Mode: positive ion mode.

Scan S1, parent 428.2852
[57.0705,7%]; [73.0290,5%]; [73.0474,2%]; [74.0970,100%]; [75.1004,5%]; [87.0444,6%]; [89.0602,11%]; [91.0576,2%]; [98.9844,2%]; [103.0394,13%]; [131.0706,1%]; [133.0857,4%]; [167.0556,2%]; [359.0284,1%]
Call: Composition C19H42NO9+; not identified further. (p = 0.97). It comes off at 2.2 min.
Assigned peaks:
  57.0705 = C4H9+
  73.0290 = C3H5O2+
  87.0444 = C4H7O2+
  89.0602 = C4H9O2+
  103.0394 = C4H7O3+

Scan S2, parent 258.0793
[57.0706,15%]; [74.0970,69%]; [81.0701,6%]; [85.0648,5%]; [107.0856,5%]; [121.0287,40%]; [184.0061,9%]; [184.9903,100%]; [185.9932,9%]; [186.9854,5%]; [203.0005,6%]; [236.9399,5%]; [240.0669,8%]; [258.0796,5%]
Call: Ion C11H16NO4S+, likely [M+H]+ of C11H15NO4S; structure open. Class: Benzene and substituted derivatives. (p = 0.94). It comes off at 2.2 min.
Structure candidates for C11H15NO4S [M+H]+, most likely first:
  2-(butylcarbamoyl)benzenesulfonic acid, CCCCNC(=O)c1ccccc1S(=O)(=O)O (0.10)
  something else (0.90)
Assigned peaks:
  57.0706 = C4H9+
  74.0970 = C4H12N+ (loss of C7H4O4S)
  81.0701 = C6H9+ (loss of C5H7NO4S)
  85.0648 = C5H9O+ (loss of C6H7NO3S)
  107.0856 = C8H11+ (loss of C3H5NO4S)
  121.0287 = C7H5O2+ (loss of C4H11NO2S)
  184.0061 = C7H6NO3S+ (loss of C4H10O)
  184.9903 = C7H5O4S+ (loss of C4H11N)
  258.0796 = precursor

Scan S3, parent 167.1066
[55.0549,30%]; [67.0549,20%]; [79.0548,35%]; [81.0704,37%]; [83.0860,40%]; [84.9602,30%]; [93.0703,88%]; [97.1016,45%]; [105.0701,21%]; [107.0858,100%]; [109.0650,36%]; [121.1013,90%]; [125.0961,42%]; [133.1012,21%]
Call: Composition C10H15O2+; not identified further. (p = 1.00). It comes off at 2.2 min.
Assigned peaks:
  55.0549 = C4H7+ (loss of C6H8O2)
  67.0549 = C5H7+ (loss of C5H8O2)
  79.0548 = C6H7+ (loss of C4H8O2)
  81.0704 = C6H9+ (loss of C4H6O2)
  83.0860 = C6H11+ (loss of C4H4O2)
  93.0703 = C7H9+ (loss of C3H6O2)
  97.1016 = C7H13+ (loss of C3H2O2)
  105.0701 = C8H9+ (loss of C2H6O2)
  107.0858 = C8H11+ (loss of C2H4O2)
  109.0650 = C7H9O+ (loss of C3H6O)
  125.0961 = C8H13O+ (loss of C2H2O)

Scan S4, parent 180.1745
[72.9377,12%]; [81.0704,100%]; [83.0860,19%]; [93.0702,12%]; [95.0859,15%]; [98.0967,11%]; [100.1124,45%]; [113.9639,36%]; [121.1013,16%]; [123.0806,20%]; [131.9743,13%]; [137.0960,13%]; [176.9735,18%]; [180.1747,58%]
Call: Ion C12H22N+, likely [M+H]+ of C12H21N; structure open. (p = 0.98). It comes off at 2.3 min.
Assigned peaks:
  81.0704 = C6H9+ (loss of C6H13N)
  83.0860 = C6H11+ (loss of C6H11N)
  93.0702 = C7H9+ (loss of C5H13N)
  95.0859 = C7H11+ (loss of C5H11N)
  98.0967 = C6H12N+ (loss of C6H10)
  100.1124 = C6H14N+ (loss of C6H8)
  180.1747 = precursor

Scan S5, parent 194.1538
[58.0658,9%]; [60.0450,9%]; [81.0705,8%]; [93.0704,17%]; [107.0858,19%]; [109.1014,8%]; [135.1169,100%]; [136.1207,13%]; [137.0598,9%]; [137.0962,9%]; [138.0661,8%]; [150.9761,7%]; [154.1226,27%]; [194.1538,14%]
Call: Composition C12H20NO+; not identified further. (p = 0.99). It comes off at 2.3 min.
Assigned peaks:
  58.0658 = C3H8N+ (loss of C9H12O)
  60.0450 = C2H6NO+ (loss of C10H14)
  81.0705 = C6H9+ (loss of C6H11NO)
  93.0704 = C7H9+ (loss of C5H11NO)
  107.0858 = C8H11+ (loss of C4H9NO)
  109.1014 = C8H13+ (loss of C4H7NO)
  135.1169 = C10H15+ (loss of C2H5NO)
  137.0962 = C9H13O+ (loss of C3H7N)
  154.1226 = C9H16NO+ (loss of C3H4)
  194.1538 = precursor

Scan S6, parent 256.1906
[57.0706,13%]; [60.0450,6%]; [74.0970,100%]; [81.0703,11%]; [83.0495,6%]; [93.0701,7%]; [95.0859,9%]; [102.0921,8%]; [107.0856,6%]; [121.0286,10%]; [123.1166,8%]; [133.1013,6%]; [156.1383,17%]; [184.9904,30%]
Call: Composition C14H26NO3+; not identified further. (p = 0.99). It comes off at 2.3 min.
Assigned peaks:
  57.0706 = C4H9+ (loss of C10H17NO3)
  81.0703 = C6H9+ (loss of C8H17NO3)
  83.0495 = C5H7O+ (loss of C9H19NO2)
  93.0701 = C7H9+ (loss of C7H17NO3)
  95.0859 = C7H11+ (loss of C7H15NO3)
  107.0856 = C8H11+ (loss of C6H15NO3)
  121.0286 = C7H5O2+ (loss of C7H21NO)
  123.1166 = C9H15+ (loss of C5H11NO3)
  156.1383 = C9H18NO+ (loss of C5H8O2)

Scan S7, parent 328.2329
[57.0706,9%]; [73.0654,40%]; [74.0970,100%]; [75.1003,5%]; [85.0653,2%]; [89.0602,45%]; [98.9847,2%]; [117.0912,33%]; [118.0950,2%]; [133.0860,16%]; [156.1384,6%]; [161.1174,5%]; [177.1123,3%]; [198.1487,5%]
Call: Composition C14H34NO7+; not identified further. Class: Organooxygen compounds. (p = 0.99). It comes off at 2.4 min.
Assigned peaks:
  57.0706 = C4H9+
  73.0654 = C4H9O+
  89.0602 = C4H9O2+
  117.0912 = C6H13O2+
  156.1384 = C9H18NO+ (loss of C5H16O6)
  161.1174 = C8H17O3+ (loss of C6H17NO4)
  198.1487 = C11H20NO2+ (loss of C3H14O5)

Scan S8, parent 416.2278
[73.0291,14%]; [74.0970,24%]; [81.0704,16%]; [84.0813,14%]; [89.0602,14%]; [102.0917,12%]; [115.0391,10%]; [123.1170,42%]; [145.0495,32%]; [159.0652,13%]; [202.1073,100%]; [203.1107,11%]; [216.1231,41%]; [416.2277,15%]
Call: Ion C20H34NO8+, likely [M+H]+ of C20H33NO8; structure open. (p = 0.94). It comes off at 2.4 min.
Assigned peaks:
  73.0291 = C3H5O2+
  74.0970 = C4H12N+
  81.0704 = C6H9+
  84.0813 = C5H10N+
  89.0602 = C4H9O2+
  102.0917 = C5H12NO+
  115.0391 = C5H7O3+
  123.1170 = C9H15+
  145.0495 = C6H9O4+
  159.0652 = C7H11O4+
  202.1073 = C9H16NO4+
  216.1231 = C10H18NO4+
  416.2277 = precursor

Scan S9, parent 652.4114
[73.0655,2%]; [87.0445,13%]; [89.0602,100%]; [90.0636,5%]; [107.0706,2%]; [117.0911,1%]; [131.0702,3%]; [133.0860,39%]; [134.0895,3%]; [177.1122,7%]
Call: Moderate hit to HO-PEG14-OH, OCCOCCOCCOCCOCCOCCOCCOCCOCCOCCOCCOCCOCCOCCO; C28H58O15 as [M+NH4]+. The formula is firmer than the structure. It comes off at 2.4 min.
Assigned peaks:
  73.0655 = C4H9O+
  87.0445 = C4H7O2+
  89.0602 = C4H9O2+
  117.0911 = C6H13O2+
  131.0702 = C6H11O3+
  177.1122 = C8H17O4+

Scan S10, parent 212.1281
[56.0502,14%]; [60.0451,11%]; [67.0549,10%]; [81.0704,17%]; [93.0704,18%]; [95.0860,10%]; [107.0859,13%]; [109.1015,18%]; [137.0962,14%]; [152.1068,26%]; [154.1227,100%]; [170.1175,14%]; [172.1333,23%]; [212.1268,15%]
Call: Composition C11H18NO3+; not identified further. Another ion of the same compound would help confirm this. (p = 0.96). It comes off at 2.4 min.
Assigned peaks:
  56.0502 = C3H6N+ (loss of C8H12O3)
  60.0451 = C2H6NO+ (loss of C9H12O2)
  67.0549 = C5H7+ (loss of C6H11NO3)
  81.0704 = C6H9+ (loss of C5H9NO3)
  93.0704 = C7H9+ (loss of C4H9NO3)
  95.0860 = C7H11+ (loss of C4H7NO3)
  107.0859 = C8H11+ (loss of C3H7NO3)
  109.1015 = C8H13+ (loss of C3H5NO3)
  137.0962 = C9H13O+ (loss of C2H5NO2)
  152.1068 = C9H14NO+ (loss of C2H4O2)
  154.1227 = C9H16NO+ (loss of C2H2O2)
  170.1175 = C9H16NO2+ (loss of C2H2O)
  212.1268 = precursor

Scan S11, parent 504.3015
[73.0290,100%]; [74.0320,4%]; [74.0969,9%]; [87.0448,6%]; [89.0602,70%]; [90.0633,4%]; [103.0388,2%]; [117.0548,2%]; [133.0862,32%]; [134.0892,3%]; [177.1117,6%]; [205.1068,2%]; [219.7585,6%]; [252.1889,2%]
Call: Ion C21H46NO12+, likely [M+NH4]+ of C21H42O12; structure open. Class: Carboxylic acids and derivatives. (p = 0.92). It comes off at 2.4 min.
Assigned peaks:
  73.0290 = C3H5O2+
  87.0448 = C4H7O2+
  89.0602 = C4H9O2+
  177.1117 = C8H17O4+

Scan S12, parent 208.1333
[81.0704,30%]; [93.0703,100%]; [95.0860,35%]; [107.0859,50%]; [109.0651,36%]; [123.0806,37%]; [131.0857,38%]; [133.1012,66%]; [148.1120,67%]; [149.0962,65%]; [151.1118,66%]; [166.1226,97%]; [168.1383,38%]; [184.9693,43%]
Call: Composition C12H18NO2+; not identified further. (p = 0.93). It comes off at 2.4 min.
Assigned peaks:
  81.0704 = C6H9+ (loss of C6H9NO2)
  93.0703 = C7H9+ (loss of C5H9NO2)
  95.0860 = C7H11+ (loss of C5H7NO2)
  107.0859 = C8H11+ (loss of C4H7NO2)
  109.0651 = C7H9O+ (loss of C5H9NO)
  123.0806 = C8H11O+ (loss of C4H7NO)
  148.1120 = C10H14N+ (loss of C2H4O2)
  149.0962 = C10H13O+ (loss of C2H5NO)
  151.1118 = C10H15O+ (loss of C2H3NO)
  166.1226 = C10H16NO+ (loss of C2H2O)

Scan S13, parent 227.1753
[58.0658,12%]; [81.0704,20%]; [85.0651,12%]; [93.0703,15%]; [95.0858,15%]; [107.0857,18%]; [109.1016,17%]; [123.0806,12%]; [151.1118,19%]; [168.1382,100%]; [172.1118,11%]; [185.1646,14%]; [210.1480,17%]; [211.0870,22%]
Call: Composition C12H23N2O2+; not identified further. (p = 0.97). It comes off at 2.5 min.
Assigned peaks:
  58.0658 = C3H8N+ (loss of C9H15NO2)
  81.0704 = C6H9+ (loss of C6H14N2O2)
  85.0651 = C5H9O+ (loss of C7H14N2O)
  93.0703 = C7H9+ (loss of C5H14N2O2)
  95.0858 = C7H11+ (loss of C5H12N2O2)
  107.0857 = C8H11+ (loss of C4H12N2O2)
  109.1016 = C8H13+ (loss of C4H10N2O2)
  123.0806 = C8H11O+ (loss of C4H12N2O)
  151.1118 = C10H15O+ (loss of C2H8N2O)
  168.1382 = C10H18NO+ (loss of C2H5NO)
  185.1646 = C10H21N2O+ (loss of C2H2O)

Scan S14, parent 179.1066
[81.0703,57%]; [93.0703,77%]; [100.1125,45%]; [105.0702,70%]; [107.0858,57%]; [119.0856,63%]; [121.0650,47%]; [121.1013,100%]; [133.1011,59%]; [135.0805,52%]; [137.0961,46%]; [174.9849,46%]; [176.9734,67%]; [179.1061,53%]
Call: Ion C11H15O2+, likely [M+H]+ of C11H14O2; structure open. (p = 0.93). It comes off at 2.5 min.
Assigned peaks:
  81.0703 = C6H9+ (loss of C5H6O2)
  93.0703 = C7H9+ (loss of C4H6O2)
  105.0702 = C8H9+ (loss of C3H6O2)
  107.0858 = C8H11+ (loss of C3H4O2)
  119.0856 = C9H11+ (loss of C2H4O2)
  121.0650 = C8H9O+ (loss of C3H6O)
  135.0805 = C9H11O+ (loss of C2H4O)
  137.0961 = C9H13O+ (loss of C2H2O)
  179.1061 = precursor

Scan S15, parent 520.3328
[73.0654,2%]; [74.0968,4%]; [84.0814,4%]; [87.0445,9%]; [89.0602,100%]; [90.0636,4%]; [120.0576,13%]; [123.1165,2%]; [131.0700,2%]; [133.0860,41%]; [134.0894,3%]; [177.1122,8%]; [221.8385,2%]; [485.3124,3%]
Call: C22H46O12, [M+NH4]+: undecaethylene glycol or an isomer (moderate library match). OCCOCCOCCOCCOCCOCCOCCOCCOCCOCCOCCO. Class: Organic oxygen compounds / Organooxygen compounds. It comes off at 2.5 min.
Assigned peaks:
  73.0654 = C4H9O+
  87.0445 = C4H7O2+
  89.0602 = C4H9O2+
  131.0700 = C6H11O3+
  177.1122 = C8H17O4+

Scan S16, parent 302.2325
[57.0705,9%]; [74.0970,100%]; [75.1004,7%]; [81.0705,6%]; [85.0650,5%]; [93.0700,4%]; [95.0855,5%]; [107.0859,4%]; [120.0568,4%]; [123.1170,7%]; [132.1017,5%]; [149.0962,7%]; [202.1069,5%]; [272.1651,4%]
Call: Composition C16H32NO4+; not identified further. (p = 0.97). It comes off at 2.5 min.
Assigned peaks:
  57.0705 = C4H9+
  81.0705 = C6H9+
  85.0650 = C5H9O+
  93.0700 = C7H9+
  95.0855 = C7H11+
  123.1170 = C9H15+ (loss of C7H17NO4)
  149.0962 = C10H13O+ (loss of C6H19NO3)
  202.1069 = C9H16NO4+ (loss of C7H16)

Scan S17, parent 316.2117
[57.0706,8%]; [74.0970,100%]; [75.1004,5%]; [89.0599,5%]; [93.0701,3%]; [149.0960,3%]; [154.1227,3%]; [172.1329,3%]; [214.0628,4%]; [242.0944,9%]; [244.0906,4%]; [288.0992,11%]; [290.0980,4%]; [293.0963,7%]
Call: Composition C16H30NO5+; not identified further. (p = 0.94). It comes off at 2.5 min.
Assigned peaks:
  57.0706 = C4H9+
  89.0599 = C4H9O2+

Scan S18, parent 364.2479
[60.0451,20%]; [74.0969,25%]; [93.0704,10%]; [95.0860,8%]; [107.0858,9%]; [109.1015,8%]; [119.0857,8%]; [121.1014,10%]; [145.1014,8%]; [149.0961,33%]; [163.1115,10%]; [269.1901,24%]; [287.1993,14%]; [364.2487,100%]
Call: Composition C21H34NO4+; not identified further. (p = 1.00). It comes off at 2.5 min.
Assigned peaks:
  93.0704 = C7H9+
  95.0860 = C7H11+
  107.0858 = C8H11+
  109.1015 = C8H13+
  119.0857 = C9H11+
  149.0961 = C10H13O+
  163.1115 = C11H15O+
  269.1901 = C19H25O+ (loss of C2H9NO3)
  364.2487 = precursor

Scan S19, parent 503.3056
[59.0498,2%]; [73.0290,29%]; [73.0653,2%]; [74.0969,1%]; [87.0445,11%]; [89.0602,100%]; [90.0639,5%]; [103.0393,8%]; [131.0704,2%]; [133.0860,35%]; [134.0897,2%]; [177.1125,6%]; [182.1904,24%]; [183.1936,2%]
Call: Tentative: undecaethylene glycol (C22H46O12, [M+H]+), OCCOCCOCCOCCOCCOCCOCCOCCOCCOCCOCCO, or a close isomer. Class: Organooxygen compounds. It comes off at 2.6 min.
Assigned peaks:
  87.0445 = C4H7O2+
  89.0602 = C4H9O2+
  131.0704 = C6H11O3+
  177.1125 = C8H17O4+

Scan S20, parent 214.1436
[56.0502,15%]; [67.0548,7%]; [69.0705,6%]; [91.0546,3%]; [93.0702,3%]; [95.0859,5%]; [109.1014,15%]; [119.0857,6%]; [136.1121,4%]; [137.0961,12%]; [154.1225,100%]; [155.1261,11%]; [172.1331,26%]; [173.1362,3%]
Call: Composition C11H20NO3+; not identified further. (p = 0.99). It comes off at 2.7 min.
Assigned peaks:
  56.0502 = C3H6N+ (loss of C8H14O3)
  67.0548 = C5H7+ (loss of C6H13NO3)
  69.0705 = C5H9+ (loss of C6H11NO3)
  95.0859 = C7H11+ (loss of C4H9NO3)
  109.1014 = C8H13+ (loss of C3H7NO3)
  119.0857 = C9H11+ (loss of C2H9NO3)
  137.0961 = C9H13O+ (loss of C2H7NO2)
  154.1225 = C9H16NO+ (loss of C2H4O2)
  172.1331 = C9H18NO2+ (loss of C2H2O)

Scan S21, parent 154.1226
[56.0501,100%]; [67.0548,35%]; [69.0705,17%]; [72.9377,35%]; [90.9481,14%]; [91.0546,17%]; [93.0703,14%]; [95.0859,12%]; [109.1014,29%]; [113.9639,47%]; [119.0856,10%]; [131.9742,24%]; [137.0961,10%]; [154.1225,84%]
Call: Composition C9H16NO+; not identified further. (p = 0.99). It comes off at 2.7 min.
Assigned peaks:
  56.0501 = C3H6N+ (loss of C6H10O)
  67.0548 = C5H7+ (loss of C4H9NO)
  69.0705 = C5H9+ (loss of C4H7NO)
  91.0546 = C7H7+ (loss of C2H9NO)
  93.0703 = C7H9+ (loss of C2H7NO)
  95.0859 = C7H11+ (loss of C2H5NO)
  109.1014 = C8H13+ (loss of CH3NO)
  119.0856 = C9H11+ (loss of H2O + NH3)
  137.0961 = C9H13O+ (loss of NH3)
  154.1225 = precursor

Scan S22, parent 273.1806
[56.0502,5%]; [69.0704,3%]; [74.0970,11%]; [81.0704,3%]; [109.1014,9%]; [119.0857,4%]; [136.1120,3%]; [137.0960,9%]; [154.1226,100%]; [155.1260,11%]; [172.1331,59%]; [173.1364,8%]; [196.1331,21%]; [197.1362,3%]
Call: Composition C13H25N2O4+; not identified further. (p = 0.99). It comes off at 2.7 min.
Assigned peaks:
  56.0502 = C3H6N+
  74.0970 = C4H12N+ (loss of C9H13NO4)
  109.1014 = C8H13+ (loss of C5H12N2O4)
  119.0857 = C9H11+ (loss of C4H14N2O4)
  137.0960 = C9H13O+ (loss of C4H12N2O3)
  154.1226 = C9H16NO+ (loss of C4H9NO3)
  172.1331 = C9H18NO2+ (loss of C4H7NO2)
  196.1331 = C11H18NO2+ (loss of C2H7NO2)

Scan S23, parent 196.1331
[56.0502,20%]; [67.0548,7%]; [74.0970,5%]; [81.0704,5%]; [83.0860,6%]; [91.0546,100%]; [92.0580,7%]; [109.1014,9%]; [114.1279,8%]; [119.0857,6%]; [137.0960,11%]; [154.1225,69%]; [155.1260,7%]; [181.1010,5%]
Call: Composition C11H18NO2+; not identified further. Another ion of the same compound would help confirm this. (p = 0.97). It comes off at 2.7 min.
Assigned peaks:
  56.0502 = C3H6N+ (loss of C8H12O2)
  67.0548 = C5H7+ (loss of C6H11NO2)
  74.0970 = C4H12N+ (loss of C7H6O2)
  81.0704 = C6H9+ (loss of C5H9NO2)
  83.0860 = C6H11+ (loss of C5H7NO2)
  91.0546 = C7H7+ (loss of C4H11NO2)
  109.1014 = C8H13+ (loss of C3H5NO2)
  114.1279 = C7H16N+ (loss of C4H2O2)
  119.0857 = C9H11+ (loss of C2H7NO2)
  137.0960 = C9H13O+ (loss of C2H5NO)
  154.1225 = C9H16NO+ (loss of C2H2O)

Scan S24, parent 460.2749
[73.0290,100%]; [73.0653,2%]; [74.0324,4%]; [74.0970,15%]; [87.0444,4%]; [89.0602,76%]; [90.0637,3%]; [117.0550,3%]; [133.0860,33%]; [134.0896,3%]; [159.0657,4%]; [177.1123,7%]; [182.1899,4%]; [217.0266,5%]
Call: Ion C19H42NO11+, likely [M+NH4]+ of C19H38O11; structure open. Class: Carboxylic acids and derivatives. (p = 0.94). It comes off at 2.7 min.
Structure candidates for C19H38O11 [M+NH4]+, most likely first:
  O=COCCOCCOCCOCCOCCOCCOCCOCCOCCO (in silico) (0.21)
  something else (0.79)
Assigned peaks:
  73.0290 = C3H5O2+
  87.0444 = C4H7O2+
  89.0602 = C4H9O2+
  177.1123 = C8H17O4+
  182.1899 = C12H24N+

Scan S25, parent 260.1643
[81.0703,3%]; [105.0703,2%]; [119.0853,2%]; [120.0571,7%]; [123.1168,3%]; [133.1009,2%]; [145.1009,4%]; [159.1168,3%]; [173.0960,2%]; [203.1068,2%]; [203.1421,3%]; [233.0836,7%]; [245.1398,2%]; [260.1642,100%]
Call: Composition C16H22NO2+; not identified further. (p = 0.90). It comes off at 2.7 min.
Assigned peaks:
  81.0703 = C6H9+ (loss of C10H13NO2)
  105.0703 = C8H9+ (loss of C8H13NO2)
  119.0853 = C9H11+ (loss of C7H11NO2)
  120.0571 = C8H8O+•
  123.1168 = C9H15+ (loss of C7H7NO2)
  173.0960 = C12H13O+ (loss of C4H9NO)
  203.1068 = C13H15O2+ (loss of C3H7N)
  260.1642 = precursor

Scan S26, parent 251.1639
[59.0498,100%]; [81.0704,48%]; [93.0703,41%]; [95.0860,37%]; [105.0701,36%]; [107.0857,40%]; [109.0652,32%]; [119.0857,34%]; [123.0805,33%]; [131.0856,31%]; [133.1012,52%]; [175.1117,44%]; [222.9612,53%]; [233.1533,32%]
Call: Ion C15H23O3+, likely [M+H]+ of C15H22O3; structure open. (p = 0.92). It comes off at 2.8 min.
Assigned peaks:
  59.0498 = C3H7O+ (loss of C12H16O2)
  81.0704 = C6H9+ (loss of C9H14O3)
  93.0703 = C7H9+ (loss of C8H14O3)
  95.0860 = C7H11+ (loss of C8H12O3)
  105.0701 = C8H9+ (loss of C7H14O3)
  107.0857 = C8H11+ (loss of C7H12O3)
  109.0652 = C7H9O+ (loss of C8H14O2)
  119.0857 = C9H11+ (loss of C6H12O3)
  123.0805 = C8H11O+ (loss of C7H12O2)
  175.1117 = C12H15O+ (loss of C3H8O2)
  233.1533 = C15H21O2+ (loss of H2O)

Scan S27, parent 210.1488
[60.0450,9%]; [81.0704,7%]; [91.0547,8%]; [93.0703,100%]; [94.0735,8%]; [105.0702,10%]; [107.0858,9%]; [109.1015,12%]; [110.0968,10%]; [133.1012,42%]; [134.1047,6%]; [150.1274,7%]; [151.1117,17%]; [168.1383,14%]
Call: Composition C12H20NO2+; not identified further. (p = 0.96). It comes off at 2.8 min.
Assigned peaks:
  60.0450 = C2H6NO+ (loss of C10H14O)
  81.0704 = C6H9+ (loss of C6H11NO2)
  91.0547 = C7H7+ (loss of C5H13NO2)
  93.0703 = C7H9+ (loss of C5H11NO2)
  105.0702 = C8H9+ (loss of C4H11NO2)
  107.0858 = C8H11+ (loss of C4H9NO2)
  109.1015 = C8H13+ (loss of C4H7NO2)
  110.0968 = C7H12N+ (loss of C5H8O2)
  150.1274 = C10H16N+ (loss of C2H4O2)
  151.1117 = C10H15O+ (loss of C2H5NO)
  168.1383 = C10H18NO+ (loss of C2H2O)

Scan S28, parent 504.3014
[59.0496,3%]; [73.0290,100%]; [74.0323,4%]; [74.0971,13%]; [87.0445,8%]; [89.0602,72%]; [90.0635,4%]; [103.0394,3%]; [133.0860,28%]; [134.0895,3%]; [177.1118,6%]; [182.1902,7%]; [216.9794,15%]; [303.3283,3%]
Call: Ion C21H46NO12+, likely [M+NH4]+ of C21H42O12; structure open. Class: Carboxylic acids and derivatives. (p = 0.91). It comes off at 2.8 min.
Assigned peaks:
  73.0290 = C3H5O2+
  87.0445 = C4H7O2+
  89.0602 = C4H9O2+
  177.1118 = C8H17O4+
  182.1902 = C12H24N+

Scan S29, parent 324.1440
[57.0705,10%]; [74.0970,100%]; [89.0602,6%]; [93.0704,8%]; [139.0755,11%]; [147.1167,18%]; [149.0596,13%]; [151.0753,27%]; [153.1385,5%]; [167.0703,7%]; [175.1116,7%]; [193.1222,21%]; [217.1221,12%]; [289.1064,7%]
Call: Composition C16H22NO6+; not identified further. (p = 0.99). It comes off at 2.9 min.
Assigned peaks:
  57.0705 = C4H9+
  89.0602 = C4H9O2+
  93.0704 = C7H9+
  139.0755 = C8H11O2+ (loss of C8H11NO4)
  149.0596 = C9H9O2+ (loss of C7H13NO4)
  151.0753 = C9H11O2+ (loss of C7H11NO4)
  167.0703 = C9H11O3+ (loss of C7H11NO3)
  175.1116 = C12H15O+ (loss of C4H7NO5)
  193.1222 = C12H17O2+ (loss of C4H5NO4)
  217.1221 = C14H17O2+ (loss of C2H5NO4)

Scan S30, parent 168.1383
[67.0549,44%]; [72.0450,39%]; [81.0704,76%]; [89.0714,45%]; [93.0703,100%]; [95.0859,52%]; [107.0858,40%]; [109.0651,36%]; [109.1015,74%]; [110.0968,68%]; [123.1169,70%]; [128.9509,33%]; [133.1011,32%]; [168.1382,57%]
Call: Composition C10H18NO+; not identified further. (p = 1.00). It comes off at 2.9 min.
Assigned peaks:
  67.0549 = C5H7+ (loss of C5H11NO)
  72.0450 = C3H6NO+ (loss of C7H12)
  81.0704 = C6H9+ (loss of C4H9NO)
  93.0703 = C7H9+ (loss of C3H9NO)
  95.0859 = C7H11+ (loss of C3H7NO)
  107.0858 = C8H11+ (loss of C2H7NO)
  109.0651 = C7H9O+ (loss of C3H9N)
  109.1015 = C8H13+ (loss of C2H5NO)
  110.0968 = C7H12N+ (loss of C3H6O)
  123.1169 = C9H15+ (loss of CH3NO)
  168.1382 = precursor

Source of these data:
Source given for the study: environmental samples
Acquired on: Q Exactive HF
Study design: Non-targeted LC-MS/MS profiling of the soil metabolome from a forest, sampled. The runs are soil samples with blanks and pooled QC; no treatment groups are defined.
Preparation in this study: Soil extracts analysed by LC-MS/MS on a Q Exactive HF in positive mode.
Method: positive mode LC-MS/MS, Q Exactive HF
Material: forest soil
Setting: forest
Project: Tuebingen Forest Soil Meta-Metabolome
